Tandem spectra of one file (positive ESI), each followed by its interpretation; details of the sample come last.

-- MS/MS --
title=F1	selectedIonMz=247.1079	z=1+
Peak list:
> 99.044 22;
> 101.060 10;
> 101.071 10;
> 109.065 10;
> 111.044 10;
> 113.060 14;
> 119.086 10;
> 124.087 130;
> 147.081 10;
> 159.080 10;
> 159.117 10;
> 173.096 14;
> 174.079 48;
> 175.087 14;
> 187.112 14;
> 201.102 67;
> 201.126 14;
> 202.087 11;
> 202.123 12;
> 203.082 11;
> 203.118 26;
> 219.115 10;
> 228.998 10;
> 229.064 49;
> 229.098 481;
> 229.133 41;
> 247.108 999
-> Likely formula C13H14N2O3 ([M+H]+, ion C13H15N2O3+). Observed at 147 s.
Peak assignments: 99.044: C5H7O2+ | 201.102: C12H13N2O+ loss of CH2O2 | 203.118: C12H15N2O+ loss of CO2 | 229.098: C13H13N2O2+ loss of H2O | 247.108: precursor

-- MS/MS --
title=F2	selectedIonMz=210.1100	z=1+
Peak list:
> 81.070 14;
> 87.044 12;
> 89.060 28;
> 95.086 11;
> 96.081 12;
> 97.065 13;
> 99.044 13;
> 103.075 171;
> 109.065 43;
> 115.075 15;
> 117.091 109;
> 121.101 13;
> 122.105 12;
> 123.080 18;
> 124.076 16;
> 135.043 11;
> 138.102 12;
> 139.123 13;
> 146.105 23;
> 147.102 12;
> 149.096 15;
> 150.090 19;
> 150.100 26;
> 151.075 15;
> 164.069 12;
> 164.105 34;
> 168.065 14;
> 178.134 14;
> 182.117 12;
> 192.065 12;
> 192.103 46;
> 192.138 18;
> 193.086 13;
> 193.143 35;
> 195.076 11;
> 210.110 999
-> Likely formula C9H17NO3 ([M+Na]+, ion C9H17NNaO3+). Likely class: Fatty Acyls. This ion alone may not settle the call. Observed at 249 s.
Peak assignments: 81.070: C6H9+ | 87.044: C4H7O2+ | 89.060: C4H9O2+ | 95.086: C7H11+ | 96.081: C6H10N+ | 97.065: C6H9O+ | 99.044: C5H7O2+ | 103.075: C5H11O2+ | 109.065: C7H9O+ | 115.075: C6H11O2+ loss of C3H6NNaO | 117.091: C6H13O2+ loss of C3H4NNaO | 121.101: C9H13+ loss of H4NNaO3 | 123.080: C8H11O+ loss of CH6NNaO2 | 124.076: C7H10NO+ loss of C2H7NaO2 | 147.102: C7H15O3+ loss of C2H2NNa | 150.090: C9H12NO+ loss of H5NaO2 | 151.075: C9H11O2+ loss of H6NNaO | 164.069: C7H11NNaO2+ loss of C2H6O | 164.105: C8H15NNaO+ loss of CH2O2 | 210.110: precursor

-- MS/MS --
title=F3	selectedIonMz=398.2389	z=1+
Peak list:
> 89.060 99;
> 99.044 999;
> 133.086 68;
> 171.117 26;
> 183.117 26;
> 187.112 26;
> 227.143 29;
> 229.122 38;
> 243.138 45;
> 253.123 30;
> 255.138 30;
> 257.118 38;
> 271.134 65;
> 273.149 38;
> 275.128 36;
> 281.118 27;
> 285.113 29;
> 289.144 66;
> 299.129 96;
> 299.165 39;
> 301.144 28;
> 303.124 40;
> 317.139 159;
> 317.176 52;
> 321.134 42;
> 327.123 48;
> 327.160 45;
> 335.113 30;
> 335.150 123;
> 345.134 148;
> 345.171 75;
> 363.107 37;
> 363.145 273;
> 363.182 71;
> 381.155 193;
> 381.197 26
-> Likely formula C17H32O9 ([M+NH4]+, ion C17H36NO9+). Observed at 302 s.
Candidates for C17H32O9 [M+NH4]+, with the chance of each: C=CC(=O)OCCOCCOCCOCCOCCOCCOCCO, p=0.44 | not listed, p=0.56
Peak assignments: 89.060: C4H9O2+ | 99.044: C5H7O2+ | 133.086: C6H13O3+

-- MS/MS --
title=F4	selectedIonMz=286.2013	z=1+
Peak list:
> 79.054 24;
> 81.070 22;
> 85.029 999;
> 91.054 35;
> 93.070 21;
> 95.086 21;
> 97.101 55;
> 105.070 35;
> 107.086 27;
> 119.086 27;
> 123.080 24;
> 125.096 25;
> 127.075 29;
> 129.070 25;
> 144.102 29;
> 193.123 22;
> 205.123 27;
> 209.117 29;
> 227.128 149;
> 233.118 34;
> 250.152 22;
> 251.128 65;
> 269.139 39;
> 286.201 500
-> Fragments are those of a acylcarnitine. Mass fits CAR 8:1, C15H27NO4, as [M+H]+. Double-bond position and branching are not determined. Observed at 331 s.
Peak assignments: 85.029: C4H5O2+ | 97.101: C7H13+ | 227.128: C12H19O4+ loss of C3H9N | 286.201: precursor

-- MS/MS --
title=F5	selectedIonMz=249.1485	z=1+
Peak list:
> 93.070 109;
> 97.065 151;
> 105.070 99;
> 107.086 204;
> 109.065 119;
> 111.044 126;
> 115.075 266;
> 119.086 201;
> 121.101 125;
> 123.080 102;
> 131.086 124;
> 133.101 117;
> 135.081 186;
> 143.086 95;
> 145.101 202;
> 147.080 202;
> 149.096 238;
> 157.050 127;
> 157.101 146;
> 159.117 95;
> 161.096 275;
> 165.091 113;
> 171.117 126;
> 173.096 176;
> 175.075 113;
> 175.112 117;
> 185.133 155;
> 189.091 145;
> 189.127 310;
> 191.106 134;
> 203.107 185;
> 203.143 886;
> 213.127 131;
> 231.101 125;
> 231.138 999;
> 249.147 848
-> Not annotated. Observed at 337 s.

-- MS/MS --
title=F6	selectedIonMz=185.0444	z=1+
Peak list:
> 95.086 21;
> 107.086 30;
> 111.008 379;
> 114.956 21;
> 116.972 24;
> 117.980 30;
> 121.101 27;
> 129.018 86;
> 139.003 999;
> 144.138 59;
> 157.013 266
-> Ion formula C8H9O5+; adduct and structure open. Observed at 420 s.
Candidates, with the chance of each: 3-ethoxycarbonylpent-2-enedioic acid, CCOC(=O)C(=CC(=O)O)CC(=O)O as [M+H-H2O]+, p=0.25 | ethyl 2-(2,5-dioxofuran-3-yl)acetate, CCOC(=O)CC1=CC(=O)OC1=O as [M+H]+, p=0.18 | Ethyl aconitate, CCOC(=O)C=C(CC(=O)O)C(=O)O as [M+H-H2O]+, p=0.13 | ethyl (2E)-2-(4-hydroxy-5-oxofuran-2-ylidene)acetate, CCOC(=O)C=C1C=C(O)C(=O)O1 as [M+H]+, p=0.04 | not listed, p=0.40
Peak assignments: 111.008: C5H3O3+ loss of C3H6O2 | 129.018: C5H5O4+ loss of C3H4O | 157.013: C6H5O5+ loss of C2H4

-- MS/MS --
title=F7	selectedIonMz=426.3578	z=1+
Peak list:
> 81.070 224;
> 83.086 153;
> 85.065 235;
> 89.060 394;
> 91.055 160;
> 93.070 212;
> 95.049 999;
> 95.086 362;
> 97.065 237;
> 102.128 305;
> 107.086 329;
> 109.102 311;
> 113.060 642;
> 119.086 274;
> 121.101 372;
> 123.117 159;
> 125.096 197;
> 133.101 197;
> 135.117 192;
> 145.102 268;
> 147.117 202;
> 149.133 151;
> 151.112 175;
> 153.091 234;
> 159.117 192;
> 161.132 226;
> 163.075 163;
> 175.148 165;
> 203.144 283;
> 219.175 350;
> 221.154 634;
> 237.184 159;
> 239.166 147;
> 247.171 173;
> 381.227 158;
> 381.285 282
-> Ion formula C25H48NO4+; adduct and structure open. Observed at 664 s.
Peak assignments: 81.070: C6H9+ | 83.086: C6H11+ | 85.065: C5H9O+ | 91.055: C7H7+ | 93.070: C7H9+ | 95.049: C6H7O+ | 95.086: C7H11+ | 97.065: C6H9O+ | 107.086: C8H11+ | 109.102: C8H13+ | 113.060: C6H9O2+ | 119.086: C9H11+ | 121.101: C9H13+ | 123.117: C9H15+ | 125.096: C8H13O+ | 133.101: C10H13+ | 135.117: C10H15+ | 145.102: C11H13+ | 147.117: C11H15+ | 149.133: C11H17+ | 151.112: C10H15O+ | 153.091: C9H13O2+ | 159.117: C12H15+ | 161.132: C12H17+ | 163.075: C10H11O2+ | 175.148: C13H19+ | 203.144: C14H19O+ | 219.175: C15H23O+ | 221.154: C14H21O2+ | 237.184: C15H25O2+

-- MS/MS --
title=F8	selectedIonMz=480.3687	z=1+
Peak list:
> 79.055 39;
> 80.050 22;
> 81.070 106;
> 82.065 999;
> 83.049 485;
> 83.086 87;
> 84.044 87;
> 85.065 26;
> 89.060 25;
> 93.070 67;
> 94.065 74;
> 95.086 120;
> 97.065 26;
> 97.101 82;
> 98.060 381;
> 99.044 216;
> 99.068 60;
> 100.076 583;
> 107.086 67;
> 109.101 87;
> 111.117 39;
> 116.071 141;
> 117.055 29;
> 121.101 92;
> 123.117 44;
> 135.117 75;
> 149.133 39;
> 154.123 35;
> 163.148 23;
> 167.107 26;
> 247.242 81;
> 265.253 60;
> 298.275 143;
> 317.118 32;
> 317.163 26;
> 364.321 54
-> Tentative composition C28H50NO5+. This ion alone may not settle the call. Observed at 694 s.
Peak assignments: 81.070: C6H9+ | 82.065: C5H8N+ | 83.049: C5H7O+ | 83.086: C6H11+ | 84.044: C4H6NO+ | 93.070: C7H9+ | 94.065: C6H8N+ | 95.086: C7H11+ | 97.101: C7H13+ | 98.060: C5H8NO+ | 99.044: C5H7O2+ | 100.076: C5H10NO+ | 107.086: C8H11+ | 109.101: C8H13+ | 116.071: C5H10NO2+ | 121.101: C9H13+ | 123.117: C9H15+ | 135.117: C10H15+ | 247.242: C18H31+ | 265.253: C18H33O+ | 298.275: C18H36NO2+ | 364.321: C23H42NO2+

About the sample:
Source given for the study: environmental samples
MS platform: Q Exactive
Study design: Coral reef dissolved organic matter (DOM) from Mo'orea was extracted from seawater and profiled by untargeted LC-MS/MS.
Material: seawater DOM (PPL extract)
Method: Q Exactive LC-MS/MS, PPL extract
Setting: coral reef, Mo'orea
Project: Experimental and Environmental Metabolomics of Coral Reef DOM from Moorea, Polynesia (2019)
